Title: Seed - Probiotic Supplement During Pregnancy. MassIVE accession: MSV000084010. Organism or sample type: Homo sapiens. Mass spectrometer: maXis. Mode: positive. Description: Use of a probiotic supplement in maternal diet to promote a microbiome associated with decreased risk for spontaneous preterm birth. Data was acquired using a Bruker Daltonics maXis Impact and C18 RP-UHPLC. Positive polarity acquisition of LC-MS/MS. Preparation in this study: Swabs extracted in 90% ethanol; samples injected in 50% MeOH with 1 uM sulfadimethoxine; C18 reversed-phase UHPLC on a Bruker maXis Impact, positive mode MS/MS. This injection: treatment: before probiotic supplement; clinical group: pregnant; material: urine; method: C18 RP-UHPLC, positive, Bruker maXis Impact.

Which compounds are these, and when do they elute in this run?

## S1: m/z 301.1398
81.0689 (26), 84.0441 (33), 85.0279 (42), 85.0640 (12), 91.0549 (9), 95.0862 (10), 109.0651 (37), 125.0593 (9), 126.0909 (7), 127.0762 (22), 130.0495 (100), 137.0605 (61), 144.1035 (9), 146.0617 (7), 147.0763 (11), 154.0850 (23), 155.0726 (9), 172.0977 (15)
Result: Assigned ions: 130.0495 C5H8NO3+, 109.0651 C7H9O+, 85.0279 C4H5O2+, 84.0441 C4H6NO+. Likely formula C13H20N2O6 ([M+H]+, ion C13H21N2O6+). Class: Carboxylic acids and derivatives. Confidence 0.91. It comes off at 1.1 min.

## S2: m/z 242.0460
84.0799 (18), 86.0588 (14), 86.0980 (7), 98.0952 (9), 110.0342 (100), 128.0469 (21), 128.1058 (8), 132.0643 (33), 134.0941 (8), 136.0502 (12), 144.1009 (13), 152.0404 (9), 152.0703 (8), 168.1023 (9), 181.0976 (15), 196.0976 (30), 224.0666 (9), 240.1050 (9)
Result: Likely formula C8H13NO4S ([M+Na]+, ion C8H13NNaO4S+). Class: Carboxylic acids and derivatives. This ion alone may not settle the call. Confidence 0.91. It comes off at 0.5 min.

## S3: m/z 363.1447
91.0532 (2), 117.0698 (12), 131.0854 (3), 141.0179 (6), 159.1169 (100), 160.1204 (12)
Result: Peaks explained: 159.1169 C12H15+, 141.0179 C6H5O4+, 117.0698 C9H9+. Composition C19H23O7+; not identified further. Confidence 0.98. It comes off at 3.5 min.

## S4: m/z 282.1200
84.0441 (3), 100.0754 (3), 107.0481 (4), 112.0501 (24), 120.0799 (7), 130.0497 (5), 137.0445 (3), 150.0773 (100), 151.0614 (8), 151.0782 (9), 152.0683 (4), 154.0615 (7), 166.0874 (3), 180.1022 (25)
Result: Assigned ions: 151.0614 C6H7N4O+, 150.0773 C6H8N5+, 120.0799 C8H10N+, 112.0501 C4H6N3O+. Composition C11H16N5O4+; not identified further. Class: Purine nucleosides. Confidence 0.98. It comes off at 0.5 min.

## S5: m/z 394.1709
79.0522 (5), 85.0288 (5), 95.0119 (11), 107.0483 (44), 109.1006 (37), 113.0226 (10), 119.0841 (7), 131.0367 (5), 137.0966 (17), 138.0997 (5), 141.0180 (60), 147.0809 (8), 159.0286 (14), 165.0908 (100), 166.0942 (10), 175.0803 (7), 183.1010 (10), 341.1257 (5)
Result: Main product ions: 165.0908 C10H13O2+, 141.0180 C6H5O4+, 109.1006 C8H13+, 107.0483 C7H7O+. Likely formula C16H24O10 ([M+NH4]+, ion C16H28NO10+). Confidence 0.99. It comes off at 2.2 min.

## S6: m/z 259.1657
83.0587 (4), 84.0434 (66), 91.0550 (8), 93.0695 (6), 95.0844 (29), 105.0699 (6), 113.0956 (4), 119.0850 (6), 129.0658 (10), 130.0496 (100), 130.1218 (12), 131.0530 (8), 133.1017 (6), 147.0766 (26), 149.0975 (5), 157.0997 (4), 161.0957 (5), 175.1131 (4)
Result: Assigned ions: 147.0766 C5H11N2O3+, 130.1218 C7H16NO+, 130.0496 C5H8NO3+, 129.0658 C5H9N2O2+, 95.0844 C7H11+, 84.0434 C4H6NO+. Likely formula C12H22N2O4 ([M+H]+, ion C12H23N2O4+). Class: Carboxylic acids and derivatives. Confidence 0.98. It comes off at 3.3 min.
Chance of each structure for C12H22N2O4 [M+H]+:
  Gln-C7:0, CCCCCCC(=O)NC(CCC(N)=O)C(=O)O: 0.19
  4-methylhexanoylglutamine, CCC(C)CCC(=O)NC(CCC(N)=O)C(=O)O: 0.10
  CC(C)CCCC(=O)NC(CCC(N)=O)C(=O)O (in silico): 0.06
  none of these: 0.65

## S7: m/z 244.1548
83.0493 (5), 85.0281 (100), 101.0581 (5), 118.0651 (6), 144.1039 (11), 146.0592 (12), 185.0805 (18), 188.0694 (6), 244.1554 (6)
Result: Main product ions: 185.0805 C9H13O4+, 85.0281 C4H5O2+, 83.0493 C5H7O+. [M]+ of CAR 5:1, C12H22NO4; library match, given at the level the spectrum supports. Belongs to acylcarnitine. It comes off at 1.4 min.

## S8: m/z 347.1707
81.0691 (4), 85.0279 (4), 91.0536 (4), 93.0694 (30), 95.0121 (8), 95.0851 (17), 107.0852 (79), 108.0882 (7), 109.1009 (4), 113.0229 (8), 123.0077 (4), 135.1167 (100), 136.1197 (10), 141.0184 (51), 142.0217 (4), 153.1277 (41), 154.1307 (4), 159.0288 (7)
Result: Fragments: 153.1277 C10H17O+, 141.0184 C6H5O4+, 135.1167 C10H15+, 107.0852 C8H11+, 95.0851 C7H11+, 93.0694 C7H9+. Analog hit: 2-(hydroxymethyl)-6-[4-(hydroxymethyl)-1-propan-2-ylcyclohex-3-en-1-yl]oxyoxane-3,4,5-triol | CC(C)C1(OC2OC(CO)C(O)C(O)C2O)CC=C(CO)CC1 | [M+H]+ | delta +13.9793 | +O -H2. Formula C16H26O8, [M+H]+. The scaffold is a hypothesis. It comes off at 3.6 min.

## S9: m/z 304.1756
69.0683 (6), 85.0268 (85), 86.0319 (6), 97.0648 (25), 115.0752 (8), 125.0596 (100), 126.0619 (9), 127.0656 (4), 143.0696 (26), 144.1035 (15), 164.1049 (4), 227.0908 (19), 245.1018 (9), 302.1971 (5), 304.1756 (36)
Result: Main product ions: 227.0908 C11H15O5+, 143.0696 C7H11O3+, 125.0596 C7H9O2+, 97.0648 C6H9O+. Composition C14H26NO6+; not identified further. Class: Fatty Acyls. Confidence 1.00. It comes off at 1.3 min.

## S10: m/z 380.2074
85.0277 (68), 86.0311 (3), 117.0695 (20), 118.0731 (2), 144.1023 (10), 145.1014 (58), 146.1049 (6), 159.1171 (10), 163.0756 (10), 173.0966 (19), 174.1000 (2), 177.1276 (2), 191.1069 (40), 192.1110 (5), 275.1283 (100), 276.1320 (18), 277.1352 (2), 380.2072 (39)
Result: Assigned ions: 275.1283 C16H19O4+, 145.1014 C11H13+, 85.0277 C4H5O2+. Likely formula C20H29NO6 ([M+H]+, ion C20H30NO6+). Class: Fatty Acyls. Confidence 0.94. It comes off at 3.5 min.
Chance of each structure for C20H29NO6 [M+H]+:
  CC(Cc1ccc(C(C)C(=O)O)cc1)C(=O)OC(CC(=O)[O-])C[N+](C)(C)C (in silico): 0.12
  CC(Cc1ccc(C(C)C(=O)OC(CC(=O)[O-])C[N+](C)(C)C)cc1)C(=O)O (in silico): 0.06
  none of these: 0.82

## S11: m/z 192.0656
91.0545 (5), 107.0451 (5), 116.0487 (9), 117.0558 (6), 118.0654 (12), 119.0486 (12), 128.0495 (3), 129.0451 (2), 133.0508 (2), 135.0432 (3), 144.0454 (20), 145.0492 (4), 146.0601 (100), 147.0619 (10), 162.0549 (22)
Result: Peaks explained: 162.0549 C9H8NO2+, 146.0601 C9H8NO+, 119.0486 C8H7O+, 118.0654 C8H8N+. Likely formula C10H9NO3 ([M+H]+, ion C10H10NO3+). Class: Indoles and derivatives. Confidence 0.99. It comes off at 1.5 min.

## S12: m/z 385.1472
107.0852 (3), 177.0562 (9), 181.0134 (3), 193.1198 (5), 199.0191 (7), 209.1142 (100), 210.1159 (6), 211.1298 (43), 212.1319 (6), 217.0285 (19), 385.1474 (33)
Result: Fragment formulas: 211.1298 C10H20NaO3+, 209.1142 C10H18NaO3+, 193.1198 C10H18NaO2+. Likely formula C16H26O9 ([M+Na]+, ion C16H26NaO9+). Confidence 0.95. It comes off at 1.8 min.

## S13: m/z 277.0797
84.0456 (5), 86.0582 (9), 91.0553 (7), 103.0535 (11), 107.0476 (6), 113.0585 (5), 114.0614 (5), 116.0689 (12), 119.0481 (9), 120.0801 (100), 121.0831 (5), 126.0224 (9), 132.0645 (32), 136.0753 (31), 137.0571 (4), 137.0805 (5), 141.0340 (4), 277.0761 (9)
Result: Likely formula C11H14N2O5 ([M+Na]+, ion C11H14N2NaO5+). Class: Carboxylic acids and derivatives. This ion alone may not settle the call. Confidence 0.91. It comes off at 0.7 min.

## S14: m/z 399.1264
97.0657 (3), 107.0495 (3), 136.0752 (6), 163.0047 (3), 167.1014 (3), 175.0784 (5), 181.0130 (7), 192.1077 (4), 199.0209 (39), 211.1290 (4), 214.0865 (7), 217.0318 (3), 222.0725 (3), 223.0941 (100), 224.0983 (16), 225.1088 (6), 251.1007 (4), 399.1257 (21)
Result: Fragments: 225.1088 C10H18NaO4+, 223.0941 C10H16NaO4+, 199.0209 C6H8NaO6+, 181.0130 C8H5O5+. Likely formula C16H24O10 ([M+Na]+, ion C16H24NaO10+). Confidence 0.92. It comes off at 2.2 min.

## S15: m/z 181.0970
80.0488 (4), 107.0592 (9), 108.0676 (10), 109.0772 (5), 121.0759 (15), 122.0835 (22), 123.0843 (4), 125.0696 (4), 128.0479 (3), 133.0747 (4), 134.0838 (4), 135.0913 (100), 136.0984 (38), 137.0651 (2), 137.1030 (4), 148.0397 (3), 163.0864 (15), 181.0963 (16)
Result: Fragment formulas: 163.0864 C9H11N2O+, 135.0913 C8H11N2+, 121.0759 C7H9N2+. Composition C9H13N2O2+; not identified further. Confidence 0.99. It comes off at 2.4 min.

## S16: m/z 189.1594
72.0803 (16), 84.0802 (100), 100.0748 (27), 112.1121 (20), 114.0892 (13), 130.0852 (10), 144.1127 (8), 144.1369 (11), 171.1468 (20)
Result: Peaks explained: 112.1121 C7H14N+, 100.0748 C5H10NO+, 84.0802 C5H10N+, 72.0803 C4H10N+. Composition C9H21N2O2+; not identified further. Class: Carboxylic acids and derivatives. Confidence 1.00. It comes off at 0.2 min.

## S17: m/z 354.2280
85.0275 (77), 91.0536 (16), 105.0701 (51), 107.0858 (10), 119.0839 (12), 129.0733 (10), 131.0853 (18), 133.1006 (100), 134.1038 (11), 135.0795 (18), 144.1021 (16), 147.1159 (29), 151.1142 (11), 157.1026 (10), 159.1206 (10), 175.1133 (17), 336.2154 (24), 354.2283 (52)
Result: Fragments: 336.2154 C19H30NO4+, 147.1159 C11H15+, 133.1006 C10H13+, 131.0853 C10H11+, 105.0701 C8H9+, 85.0275 C4H5O2+. Lipid: CAR 12:3;O (C19H31NO5, [M+H]+). It comes off at 3.5 min.

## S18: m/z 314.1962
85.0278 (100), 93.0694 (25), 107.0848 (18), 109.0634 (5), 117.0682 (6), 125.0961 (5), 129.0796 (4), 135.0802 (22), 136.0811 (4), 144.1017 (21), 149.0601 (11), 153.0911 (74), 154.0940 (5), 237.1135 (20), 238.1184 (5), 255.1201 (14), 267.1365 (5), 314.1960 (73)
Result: Fragment formulas: 153.0911 C9H13O2+, 85.0278 C4H5O2+. CAR 9:2;O, C16H27NO5, [M+H]+; acylcarnitine by its class-specific fragments. Only the carbons, unsaturation and extra oxygens of the chain are known. It comes off at 2.2 min.

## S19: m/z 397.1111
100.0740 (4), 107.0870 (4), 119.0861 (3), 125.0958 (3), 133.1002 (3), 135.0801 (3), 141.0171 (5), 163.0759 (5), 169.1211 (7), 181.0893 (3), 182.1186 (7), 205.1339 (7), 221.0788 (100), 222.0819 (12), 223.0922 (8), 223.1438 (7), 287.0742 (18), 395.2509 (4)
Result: Fragments: 287.0742 C10H16NaO8+, 221.0788 C10H14NaO4+, 169.1211 C10H17O2+. Composition C16H22NaO10+; not identified further. Confidence 0.97. It comes off at 3.2 min.

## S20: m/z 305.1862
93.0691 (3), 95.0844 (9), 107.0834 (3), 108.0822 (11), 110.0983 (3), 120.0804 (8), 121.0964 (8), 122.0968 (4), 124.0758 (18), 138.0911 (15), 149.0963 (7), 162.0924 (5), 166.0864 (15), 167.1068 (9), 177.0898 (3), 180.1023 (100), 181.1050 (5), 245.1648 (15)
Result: Main product ions: 245.1648 C15H21N2O+, 180.1023 C10H14NO2+, 166.0864 C9H12NO2+, 124.0758 C7H10NO+. Composition C17H25N2O3+; not identified further. Confidence 0.98. It comes off at 3.7 min.
